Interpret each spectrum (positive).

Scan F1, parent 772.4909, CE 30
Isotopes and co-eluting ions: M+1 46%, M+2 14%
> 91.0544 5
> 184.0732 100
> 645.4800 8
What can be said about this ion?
Fragments are those of a phosphatidylcholine. Mass fits PC 36:9, C44H70NO8P, as [M+H]+. Elutes at 6.0 min.

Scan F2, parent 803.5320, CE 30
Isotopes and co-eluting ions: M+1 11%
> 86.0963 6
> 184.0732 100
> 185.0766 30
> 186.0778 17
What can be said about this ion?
Unassigned. Elutes at 6.0 min.

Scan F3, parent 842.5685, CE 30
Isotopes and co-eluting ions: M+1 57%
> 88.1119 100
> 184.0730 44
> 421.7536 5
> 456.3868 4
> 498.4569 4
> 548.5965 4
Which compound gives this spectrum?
Unknown. Elutes at 6.0 min.

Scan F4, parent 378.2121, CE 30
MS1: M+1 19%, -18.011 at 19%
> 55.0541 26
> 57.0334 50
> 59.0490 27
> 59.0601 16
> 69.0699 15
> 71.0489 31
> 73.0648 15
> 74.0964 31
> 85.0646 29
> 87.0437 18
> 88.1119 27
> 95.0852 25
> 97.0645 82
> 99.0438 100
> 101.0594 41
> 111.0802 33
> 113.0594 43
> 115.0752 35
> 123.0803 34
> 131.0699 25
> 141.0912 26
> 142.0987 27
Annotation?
Ion formula C17H32NO8+; adduct and structure open. Elutes at 6.0 min.

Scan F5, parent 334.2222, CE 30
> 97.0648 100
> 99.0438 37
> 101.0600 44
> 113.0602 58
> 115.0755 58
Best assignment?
Ion formula C16H32NO6+; adduct and structure open. Elutes at 6.0 min.

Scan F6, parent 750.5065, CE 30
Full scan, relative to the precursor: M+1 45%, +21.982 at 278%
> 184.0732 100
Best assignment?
Ion C42H73NO8P+, likely [M+H]+ of C42H72NO8P; structure open. Elutes at 6.0 min.

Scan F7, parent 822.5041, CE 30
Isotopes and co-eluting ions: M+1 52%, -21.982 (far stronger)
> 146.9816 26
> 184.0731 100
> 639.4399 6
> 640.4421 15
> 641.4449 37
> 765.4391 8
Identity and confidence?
Ion formula C46H74NNaO8P+; adduct and structure open. Class: Glycerophospholipids. Another ion of the same compound would help confirm this. Elutes at 6.1 min.

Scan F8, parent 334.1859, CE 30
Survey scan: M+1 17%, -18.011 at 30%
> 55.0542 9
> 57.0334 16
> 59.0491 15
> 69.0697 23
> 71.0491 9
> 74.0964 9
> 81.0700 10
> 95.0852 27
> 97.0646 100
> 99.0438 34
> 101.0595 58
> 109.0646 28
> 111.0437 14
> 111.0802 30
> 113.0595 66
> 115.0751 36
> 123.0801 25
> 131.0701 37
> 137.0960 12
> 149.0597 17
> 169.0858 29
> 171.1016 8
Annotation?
Ion formula C15H28NO7+; adduct and structure open. Elutes at 6.1 min.

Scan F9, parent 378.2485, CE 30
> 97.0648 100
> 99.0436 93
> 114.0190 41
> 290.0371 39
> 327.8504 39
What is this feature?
Ion formula C18H36NO7+; adduct and structure open. Elutes at 6.1 min.

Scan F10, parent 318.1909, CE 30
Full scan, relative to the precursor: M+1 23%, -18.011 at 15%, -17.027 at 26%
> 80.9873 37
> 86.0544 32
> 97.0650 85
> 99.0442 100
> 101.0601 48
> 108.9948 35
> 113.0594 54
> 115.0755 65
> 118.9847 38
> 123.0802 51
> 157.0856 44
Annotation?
Best ion formula, uncertain: C15H28NO6+. Elutes at 6.1 min.

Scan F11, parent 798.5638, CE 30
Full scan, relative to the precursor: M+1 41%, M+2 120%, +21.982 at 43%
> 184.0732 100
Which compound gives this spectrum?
Lipid PC 36:4;O (C44H80NO9P, [M+H]+); chains and positions are not fixed. Elutes at 6.1 min.

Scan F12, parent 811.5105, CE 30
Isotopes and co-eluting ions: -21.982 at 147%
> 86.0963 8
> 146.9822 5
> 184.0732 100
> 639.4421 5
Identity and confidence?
No confident match or formula. Elutes at 6.1 min.

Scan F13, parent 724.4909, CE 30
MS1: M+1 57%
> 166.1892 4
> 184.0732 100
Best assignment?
phosphatidylcholine; PC 32:5; C40H70NO8P; [M+H]+. Only the total of carbons and double bonds is known. Elutes at 6.1 min.

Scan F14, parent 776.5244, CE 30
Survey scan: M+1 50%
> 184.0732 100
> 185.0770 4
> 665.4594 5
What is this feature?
Level 3: PC 36:7 | C44H74NO8P | [M+H]+. Elutes at 6.1 min.

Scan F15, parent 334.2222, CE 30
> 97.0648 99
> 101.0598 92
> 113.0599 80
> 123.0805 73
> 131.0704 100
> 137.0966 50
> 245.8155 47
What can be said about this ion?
Ion formula C16H32NO6+; adduct and structure open. Elutes at 6.1 min.

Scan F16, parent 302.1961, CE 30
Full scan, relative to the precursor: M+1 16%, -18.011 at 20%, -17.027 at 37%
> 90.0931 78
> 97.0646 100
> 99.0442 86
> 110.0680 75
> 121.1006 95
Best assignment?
Ion formula C15H28NO5+; adduct and structure open. Elutes at 6.1 min.

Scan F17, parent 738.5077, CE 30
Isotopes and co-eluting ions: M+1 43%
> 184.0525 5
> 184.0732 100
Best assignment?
Ion formula C41H73NO8P+; adduct and structure open. Elutes at 6.1 min.

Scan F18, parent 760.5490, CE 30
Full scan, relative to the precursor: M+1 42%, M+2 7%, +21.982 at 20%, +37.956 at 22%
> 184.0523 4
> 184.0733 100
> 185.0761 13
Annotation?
Ion C41H79NO9P+, likely [M+H]+ of C41H78NO9P; structure open. Class: Glycerophospholipids. Elutes at 6.2 min.

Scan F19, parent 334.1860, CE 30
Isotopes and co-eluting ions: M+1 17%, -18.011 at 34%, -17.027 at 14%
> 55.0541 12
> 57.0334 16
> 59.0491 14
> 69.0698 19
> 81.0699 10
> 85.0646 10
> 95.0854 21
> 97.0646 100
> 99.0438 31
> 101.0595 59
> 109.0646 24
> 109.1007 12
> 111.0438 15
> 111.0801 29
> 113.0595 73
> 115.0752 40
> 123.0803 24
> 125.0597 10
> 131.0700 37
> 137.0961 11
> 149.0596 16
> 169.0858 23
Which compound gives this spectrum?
Ion formula C15H28NO7+; adduct and structure open. Elutes at 6.2 min.

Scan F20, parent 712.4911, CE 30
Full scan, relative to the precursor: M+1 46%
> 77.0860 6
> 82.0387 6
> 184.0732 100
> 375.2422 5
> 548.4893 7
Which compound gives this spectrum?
Ion formula C39H71NO8P+; adduct and structure open. Elutes at 6.2 min.

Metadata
Source: Caenorhabditis elegans
Acquired on: Thermo Orbitrap ID-X Tribrid
Study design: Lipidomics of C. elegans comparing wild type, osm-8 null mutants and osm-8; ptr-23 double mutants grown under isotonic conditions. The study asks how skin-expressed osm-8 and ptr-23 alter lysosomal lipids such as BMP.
This injection: time: day 1 adult; medium: NGM plates with OP50, 51 mM NaCl; method: positive mode lipidomics, C18; genotype: wild type; material: whole worms (day 1 adults)
Data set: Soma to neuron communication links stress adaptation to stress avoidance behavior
